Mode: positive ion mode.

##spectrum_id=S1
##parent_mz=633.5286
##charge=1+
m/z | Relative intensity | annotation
137.133 | 9 | 
141.127 | 12 | C9H17O+
149.059 | 27 | C9H9O2+
155.145 | 11 | 
211.110 | 9 | C15H15O+
245.222 | 31 | 
253.251 | 17 | C17H33O+
263.233 | 13 | 
264.237 | 7 | 
271.076 | 8 | 
281.208 | 8 | C17H29O3+
281.247 | 62 | C18H33O2+
282.251 | 12 | 
287.057 | 7 | 
299.256 | 100 | C18H35O3+
300.260 | 21 | 
317.268 | 17 | 
320.254 | 8 | 
337.105 | 43 | 
337.242 | 10 | 
338.113 | 17 | 
339.243 | 8 | 
345.238 | 8 | 
395.033 | 8 | 
421.175 | 8 | 
430.348 | 8 | 
454.140 | 8 | 
463.226 | 8 | 
$$$$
The ion is C36H73O8+. Likely class: Fatty Acyls. RT 5.5 min.

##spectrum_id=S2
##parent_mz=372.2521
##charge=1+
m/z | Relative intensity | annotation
84.080 | 5 | C5H10N+
86.095 | 12 | C5H12N+
98.096 | 4 | C6H12N+
112.073 | 3 | 
131.049 | 2 | C9H7O+
135.043 | 41 | C8H7O2+
136.047 | 4 | 
250.217 | 4 | 
372.253 | 100 | precursor
$$$$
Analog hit: Piperolein B | O=C(CCCCCCC=Cc1ccc2c(c1)OCO2)N1CCCCC1 | [M+H]+ | delta +28.0313 | +C2H4. (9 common, 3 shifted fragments) Formula C23H33NO3, [M+H]+. Treat the relationship as a lead only. RT 6.7 min.

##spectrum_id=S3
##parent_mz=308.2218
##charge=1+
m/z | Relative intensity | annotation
100.045 | 2 | 
121.029 | 2 | 
125.061 | 2 | 
136.074 | 3 | C8H10NO+ (C10H20O2 lost)
149.092 | 2 | 
166.988 | 2 | 
172.080 | 2 | 
172.868 | 3 | 
173.132 | 2 | C13H17+ (C5H13NO3 lost)
179.124 | 5 | 
191.070 | 2 | 
192.137 | 6 | C12H18NO+ (C6H12O2 lost)
211.066 | 2 | 
228.290 | 2 | 
260.100 | 3 | 
261.027 | 2 | 
262.052 | 2 | 
263.132 | 2 | 
270.025 | 2 | 
272.202 | 3 | 
285.199 | 2 | 
289.125 | 3 | 
290.209 | 35 | C18H28NO2+ (H2O lost)
291.219 | 2 | 
292.122 | 2 | 
292.215 | 3 | 
305.261 | 2 | 
308.221 | 100 | precursor
$$$$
The ion is C18H30NO3+. RT 3.6 min.

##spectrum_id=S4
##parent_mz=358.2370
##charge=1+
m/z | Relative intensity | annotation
81.068 | 1 | 
86.095 | 6 | C5H12N+
95.083 | 1 | 
119.049 | 3 | C8H7O+
131.048 | 2 | 
135.042 | 43 | C8H7O2+
135.116 | 1 | 
136.045 | 4 | 
149.059 | 2 | 
157.064 | 2 | 
159.044 | 2 | 
161.059 | 4 | C10H9O2+ (C12H23NO lost)
163.075 | 9 | C10H11O2+ (C12H21NO lost)
177.089 | 7 | C11H13O2+ (C11H19NO lost)
183.138 | 2 | 
187.074 | 2 | C12H11O2+ (C10H21NO lost)
236.200 | 2 | C15H26NO+ (C7H6O2 lost)
257.152 | 4 | C17H21O2+ (C5H11NO lost)
285.149 | 8 | 
286.148 | 2 | 
358.237 | 100 | precursor
$$$$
C22H32NO3+; most likely C22H31NO3 as [M+H]+. No structure assigned. Likely class: Benzodioxoles. RT 6.3 min.
Structure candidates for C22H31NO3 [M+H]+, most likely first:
- CC(C)CNC(=O)C=CCCCCCCC=Cc1ccc2c(c1)OCO2 0.44
- 11-(1,3-benzodioxol-5-yl)-N-butan-2-ylundeca-2,10-dienamide, CCC(C)NC(=O)C=CCCCCCCC=Cc1ccc2c(c1)OCO2 0.03
- something else 0.53

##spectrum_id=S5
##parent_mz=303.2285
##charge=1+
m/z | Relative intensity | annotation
79.053 | 27 | 
81.032 | 100 | C5H5O+
81.067 | 24 | 
83.047 | 14 | C3H8NaO+
83.084 | 24 | C6H11+
91.053 | 19 | C7H7+
93.067 | 31 | 
95.048 | 12 | C6H7O+
95.082 | 30 | 
97.100 | 34 | C7H13+
105.068 | 10 | 
109.100 | 38 | C8H13+ (C10H19NaO2 lost)
119.083 | 42 | 
121.064 | 16 | C8H9O+ (C10H23NaO lost)
121.099 | 32 | C9H13+ (C9H19NaO2 lost)
123.077 | 30 | C6H12NaO+ (C12H20O lost)
123.114 | 31 | 
131.085 | 18 | C10H11+ (C8H21NaO2 lost)
133.102 | 18 | 
135.116 | 24 | C10H15+ (C8H17NaO2 lost)
145.100 | 21 | C11H13+ (C7H19NaO2 lost)
147.096 | 11 | 
147.115 | 16 | C11H15+ (C7H17NaO2 lost)
149.095 | 11 | C10H13O+ (C8H19NaO lost)
173.135 | 15 | 
177.165 | 10 | 
187.149 | 12 | 
303.229 | 81 | precursor
$$$$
The ion is C18H32NaO2+. This ion alone may not settle the call. RT 7.2 min.

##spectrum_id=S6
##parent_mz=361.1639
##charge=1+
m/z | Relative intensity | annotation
105.032 | 11 | C7H5O+
107.049 | 7 | C7H7O+
109.102 | 9 | 
123.044 | 9 | C7H7O2+
133.061 | 7 | 
151.074 | 7 | C9H11O2+
161.057 | 14 | 
163.073 | 100 | C10H11O2+ (C10H14O4 lost)
164.077 | 7 | 
167.067 | 26 | 
173.083 | 7 | 
175.062 | 7 | 
181.083 | 22 | 
189.091 | 28 | 
203.057 | 7 | 
207.047 | 8 | 
221.049 | 7 | 
253.088 | 7 | 
254.079 | 7 | 
257.084 | 10 | 
268.146 | 7 | 
283.091 | 8 | 
299.196 | 8 | 
317.133 | 9 | 
324.920 | 8 | 
342.956 | 10 | 
344.254 | 8 | 
361.163 | 10 | precursor
$$$$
The ion is C20H25O6+. RT 2.8 min.

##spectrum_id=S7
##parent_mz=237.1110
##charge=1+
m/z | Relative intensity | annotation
97.100 | 6 | C7H13+ (C6H4O4 lost)
98.982 | 7 | 
105.032 | 48 | C7H5O+ (C6H12O3 lost)
106.034 | 4 | 
109.064 | 4 | C7H9O+ (C6H8O3 lost)
115.075 | 73 | C6H11O2+ (C7H6O2 lost)
116.078 | 4 | 
123.037 | 6 | 
126.098 | 7 | 
130.996 | 5 | 
138.031 | 6 | 
143.084 | 5 | C11H11+ (C2H6O4 lost)
148.034 | 4 | 
153.020 | 5 | 
153.094 | 7 | 
159.119 | 7 | 
163.037 | 5 | C9H7O3+ (C4H10O lost)
163.074 | 100 | C10H11O2+ (C3H6O2 lost)
169.029 | 8 | 
171.031 | 4 | 
183.029 | 3 | 
189.123 | 5 | 
209.065 | 8 | 
215.024 | 4 | 
219.209 | 3 | 
220.133 | 5 | 
227.062 | 3 | 
229.107 | 5 | 
$$$$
C13H17O4+; most likely C13H16O4 as [M+H]+. No structure assigned. Likely class: Benzene and substituted derivatives. RT 4.1 min.
Structure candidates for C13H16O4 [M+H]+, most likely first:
- 3-propanoyloxypropyl benzoate, CCC(=O)OCCCOC(=O)c1ccccc1 0.11
- CC(=O)COCC(C)OC(=O)c1ccccc1 (in silico) 0.05
- something else 0.84

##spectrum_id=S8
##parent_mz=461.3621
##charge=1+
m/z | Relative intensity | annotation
85.100 | 24 | C6H13+
91.049 | 9 | 
95.083 | 8 | 
155.082 | 9 | 
185.128 | 10 | 
186.139 | 10 | 
191.185 | 10 | 
197.136 | 13 | 
200.151 | 10 | 
211.156 | 10 | 
225.162 | 8 | C17H21+
227.160 | 10 | 
239.171 | 8 | 
247.255 | 10 | 
257.157 | 10 | 
273.261 | 9 | 
285.184 | 15 | 
325.284 | 9 | 
379.333 | 21 | C28H43+ (CH6O4 lost)
380.346 | 9 | 
407.339 | 11 | 
425.338 | 100 | C29H45O2+ (2 H2O lost)
426.342 | 18 | 
427.348 | 10 | 
443.350 | 60 | C29H47O3+ (H2O lost)
458.346 | 23 | 
459.318 | 21 | 
461.360 | 33 | precursor
$$$$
The ion is C29H49O4+. RT 7.1 min.

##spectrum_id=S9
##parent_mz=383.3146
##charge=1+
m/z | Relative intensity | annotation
79.052 | 15 | 
81.069 | 82 | C6H9+
83.084 | 20 | 
93.069 | 41 | C7H9+
95.084 | 100 | C7H11+
97.100 | 29 | C7H13+
107.084 | 39 | C8H11+
109.099 | 42 | 
119.082 | 17 | 
121.100 | 76 | C9H13+
123.116 | 53 | C9H15+
133.100 | 22 | C10H13+
135.116 | 68 | C10H15+
137.133 | 28 | 
147.114 | 18 | 
149.132 | 32 | C11H17+
151.147 | 25 | C11H19+
161.132 | 33 | C12H17+
163.147 | 16 | C12H19+
175.149 | 45 | 
191.179 | 28 | 
205.193 | 37 | C15H25+ (C8H18O4 lost)
287.271 | 90 | C21H35+ (C2H8O4 lost)
305.284 | 76 | 
306.285 | 19 | 
323.296 | 20 | 
347.296 | 30 | 
365.305 | 38 | 
$$$$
C23H43O4+; most likely C23H42O4 as [M+H]+. No structure assigned. Likely class: Fatty Acyls. RT 7.2 min.
Structure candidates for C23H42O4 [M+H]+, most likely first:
- 2,4-dihydroxyhenicosa-12,15-dienyl acetate, CCCCCC=CCC=CCCCCCCCC(O)CC(O)COC(C)=O 0.37
- something else 0.63

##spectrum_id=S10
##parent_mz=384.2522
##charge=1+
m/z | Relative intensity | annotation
86.095 | 5 | C5H12N+
123.042 | 2 | 
131.048 | 6 | C9H7O+
135.043 | 42 | C8H7O2+
136.045 | 2 | 
145.063 | 2 | C10H9O+
149.058 | 2 | C9H9O2+
161.058 | 6 | C10H9O2+
173.058 | 1 | C11H9O2+
175.073 | 3 | C11H11O2+
187.072 | 1 | 
283.167 | 5 | C19H23O2+ (C5H11NO lost)
311.164 | 3 | 
382.242 | 1 | 
382.355 | 3 | 
384.252 | 100 | precursor
$$$$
Formula C24H33NO3, ion [M+H]+. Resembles guineensine (CC(C)CNC(=O)C=CC=CCCCCCCC=Cc1ccc2c(c1)OCO2) but not peak for peak; possibly an isomer. The spectrum does not place double bonds or branches. Class: Benzodioxoles. RT 6.7 min.

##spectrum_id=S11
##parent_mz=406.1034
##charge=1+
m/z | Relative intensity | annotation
78.032 | 6 | C5H4N+
106.027 | 57 | C6H4NO+
107.031 | 5 | 
124.038 | 90 | C6H6NO2+
125.041 | 6 | 
406.103 | 100 | precursor
$$$$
Formula only (level 4): C16H18F3N3O4S, [M+H]+. RT 4.0 min.

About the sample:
Organism or sample type: Homo sapiens
Instrument: maXis
Study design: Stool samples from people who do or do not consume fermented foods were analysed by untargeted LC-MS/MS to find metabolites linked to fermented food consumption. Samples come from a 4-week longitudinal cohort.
Material: feces
Title: Danone fermentation study
Repository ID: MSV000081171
